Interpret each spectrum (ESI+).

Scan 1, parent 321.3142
69.069 6 C5H9+
81.069 7 C6H9+
83.085 12 C6H11+
95.085 11 C7H11+
97.101 17 C7H13+
109.101 11 C8H13+
111.116 10 C8H15+
135.116 7 C10H15+ (C12H26O lost)
303.303 22 C22H39+ (H2O lost)
321.314 100 C22H41O+ precursor
ID: Composition C22H41O+; not identified further. Likely class: Fatty Acyls. Estimated probability 1.00. Elutes at 11.5 min.

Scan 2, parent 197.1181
135.117 24 C10H15+ (CH2O3 lost)
137.060 17 C8H9O2+ (C3H8O lost)
137.096 14 C9H13O+ (C2H4O2 lost)
151.075 24 C9H11O2+ (C2H6O lost)
151.111 13 C10H15O+ (CH2O2 lost)
155.092 23
161.096 15 C11H13O+ (2 H2O lost)
179.071 19
179.106 71 C11H15O2+ (H2O lost)
197.116 100 C11H17O3+ precursor
ID: Likely formula C11H16O3 ([M+H]+, ion C11H17O3+). Estimated probability 0.91. Elutes at 15.1 min.
Candidates for C11H16O3 [M+H]+, with the chance of each: Loliolide, CC1(C)CC(O)CC2(C)OC(=O)C=C12: 44% | other: 56%

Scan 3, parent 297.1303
95.085 33 C7H11+
155.106 7 C9H15O2+ (C4H7NaO4 lost)
177.088 3 C9H14NaO2+ (C4H8O4 lost)
215.127 11 C11H19O4+ (C2H3NaO2 lost)
237.109 41 C11H18NaO4+ (C2H4O2 lost)
297.130 100 C13H22NaO6+ precursor
ID: Likely formula C13H22O6 ([M+Na]+, ion C13H22NaO6+). Likely class: Carboxylic acids and derivatives. Estimated probability 1.00. Elutes at 7.0 min.
Candidates for C13H22O6 [M+Na]+, with the chance of each: 4,7-diacetyloxyheptyl acetate, CC(=O)OCCCC(CCCOC(C)=O)OC(C)=O: 4% | 2,2-bis(acetyloxymethyl)pentyl acetate, CCCC(COC(C)=O)(COC(C)=O)COC(C)=O: 4% | (3,5-diacetyloxy-2,4-dimethylpentyl) acetate, CC(=O)OCC(C)C(OC(C)=O)C(C)COC(C)=O: 4% | CCCCC(OC(C)=O)C(COC(C)=O)OC(C)=O (in silico): 3% | other: 85%

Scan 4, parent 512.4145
57.070 4 C4H9+
71.085 13 C5H11+
85.101 13 C6H13+
89.059 100 C4H9O2+
107.070 8 C4H11O3+
117.090 4 C6H13O2+
133.085 99 C6H13O3+
177.111 30 C8H17O4+
283.173 5 C12H27O7+
327.200 14 C14H31O8+ (C12H27N lost)
ID: Level 3: related to the [M+NH4]+ ion of Polidocanol, CCCCCCCCCCCCOCCOCCOCCOCCOCCOCCOCCOCCOCCO, with -C4H8O2 (-88.0524 Da). (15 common, 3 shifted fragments) Formula C26H54O8, [M+NH4]+. The link is tentative. Elutes at 10.1 min.

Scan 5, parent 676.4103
89.060 13 C4H9O2+
104.033 7
107.862 7
133.086 15 C6H13O3+
201.112 100 C10H17O4+
245.137 37 C12H21O5+
289.165 23
388.439 7
392.926 7
619.683 6
ID: Composition C30H62NO15+; not identified further. Estimated probability 0.96. Elutes at 5.7 min.

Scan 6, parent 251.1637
58.077 6
137.094 12
151.074 9 C9H11O2+ (C6H12O lost)
179.043 7
191.105 9 C12H15O2+ (C3H8O lost)
205.121 7 C13H17O2+ (C2H6O lost)
215.179 9
233.115 14
233.152 16 C15H21O2+ (H2O lost)
251.162 100 C15H23O3+ precursor
ID: Composition C15H23O3+; not identified further. Estimated probability 0.99. Elutes at 1.4 min.
Candidates for C15H22O3 [M+H]+, with the chance of each: 3R-hydroxycinnamolide, CC1(C)C(O)CCC2(C)C3COC(=O)C3=CCC12: 6% | 3Beta-Hydroxyconfertifolin, CC12CCC(O)C(C)(C)C1CCC1=C2COC1=O: 4% | CC1(C)C(O)CCC2(C)C3C(=O)COC3=CCC12 (in silico): 3% | other: 87%

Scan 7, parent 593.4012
65.932 3
65.936 2
66.043 1
66.047 1
281.172 2
313.237 2 C18H33O4+
335.218 3
481.276 10 C24H42NaO8+ (C8H16 lost)
482.279 3
593.401 100 C32H58NaO8+ precursor
ID: Likely formula C32H58O8 ([M+Na]+, ion C32H58NaO8+). Likely class: Fatty Acyls. Estimated probability 0.95. Elutes at 11.3 min.

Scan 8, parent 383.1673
79.055 5 C6H7+
93.069 9 C7H9+
121.101 49 C9H13+
263.124 21 C13H20NaO4+ (C4H8O4 lost)
323.146 100 C15H24NaO6+ (C2H4O2 lost)
383.166 75 C17H28NaO8+ precursor
ID: Likely formula C17H28O8 ([M+Na]+, ion C17H28NaO8+). Likely class: Carboxylic acids and derivatives. Estimated probability 0.99. Elutes at 7.6 min.
Candidates for C17H28O8 [M+Na]+, with the chance of each: [5-acetyloxy-3,3-bis(2-acetyloxyethyl)pentyl] acetate, CC(=O)OCCC(CCOC(C)=O)(CCOC(C)=O)CCOC(C)=O: 24% | 4,6,8-triacetyloxynonan-2-yl acetate, CC(=O)OC(C)CC(CC(CC(C)OC(C)=O)OC(C)=O)OC(C)=O: 17% | [(2R,3R,4R,5S)-3,4,5-triacetyloxynonan-2-yl] acetate, CCCCC(OC(C)=O)C(OC(C)=O)C(OC(C)=O)C(C)OC(C)=O: 6% | [(2S,3S,4R)-2,3,4-triacetyloxynonyl] acetate, CCCCCC(OC(C)=O)C(OC(C)=O)C(COC(C)=O)OC(C)=O: 4% | other: 49%

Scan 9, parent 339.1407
58.979 10
70.907 6
137.095 12 C9H13O+
197.115 7
219.098 18 C11H16NaO3+ (C4H8O4 lost)
248.993 6
262.934 7
279.119 100 C13H20NaO5+ (C2H4O2 lost)
318.762 6
339.140 73 C15H24NaO7+ precursor
ID: Likely formula C15H24O7 ([M+Na]+, ion C15H24NaO7+). Estimated probability 0.98. Elutes at 5.8 min.
Candidates for C15H24O7 [M+Na]+, with the chance of each: CC(=O)OC1OC(C(C)C)C(C)C(OC(C)=O)C1OC(C)=O: 12% | CC(=O)OC(C)C1OC(OC(C)=O)C(OC(C)=O)C(C)C1C: 11% | (3,4-diacetyloxy-6-propan-2-yloxan-2-yl)methyl acetate, CC(=O)OCC1OC(C(C)C)CC(OC(C)=O)C1OC(C)=O: 8% | CC(=O)OC1C(C)OC(C(C)C)C(OC(C)=O)C1OC(C)=O: 8% | [(3R,4S,5S,6S)-4,5-diacetyloxy-6-butyloxan-3-yl] acetate, CCCCC1OCC(OC(C)=O)C(OC(C)=O)C1OC(C)=O: 6% | other: 55%

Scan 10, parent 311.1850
55.054 4
122.844 4
172.219 4
195.021 4
209.117 59 C12H17O3+ (C5H10O2 lost)
237.111 100 C13H17O4+ (C4H10O lost)
255.123 15 C13H19O5+ (C4H8 lost)
283.168 6
293.173 5 C17H25O4+ (H2O lost)
ID: Tentative composition C17H27O5+. Estimated probability 0.83. Elutes at 8.1 min.

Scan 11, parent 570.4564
89.059 81 C4H9O2+
107.070 6 C4H11O3+
133.085 100 C6H13O3+
177.112 26 C8H17O4+
283.174 3
327.201 4
371.226 9 C16H35O9+ (C13H29N lost)
570.452 6 C29H64NO9+ precursor
ID: Likely formula C29H60O9 ([M+NH4]+, ion C29H64NO9+). Likely class: Organooxygen compounds. Estimated probability 0.95. Elutes at 10.3 min.
Candidates for C29H60O9 [M+NH4]+, with the chance of each: CCCCCCCCCCCC(C)OCCOCCOCCOCCOCCOCCOCCOCCO: 26% | CCCCCCCCCCCCCOCCOCCOCCOCCOCCOCCOCCOCCO: 14% | CCCCCCCCCCC(CC)OCCOCCOCCOCCOCCOCCOCCOCCO (in silico): 4% | CCCCCCC(CCCCCC)OCCOCCOCCOCCOCCOCCOCCOCCO (in silico): 3% | other: 53%

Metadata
MS platform: LTQ Orbitrap Elite
Study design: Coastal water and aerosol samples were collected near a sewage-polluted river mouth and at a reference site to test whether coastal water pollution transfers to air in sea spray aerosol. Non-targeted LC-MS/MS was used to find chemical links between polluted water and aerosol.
Run type: blank
Title: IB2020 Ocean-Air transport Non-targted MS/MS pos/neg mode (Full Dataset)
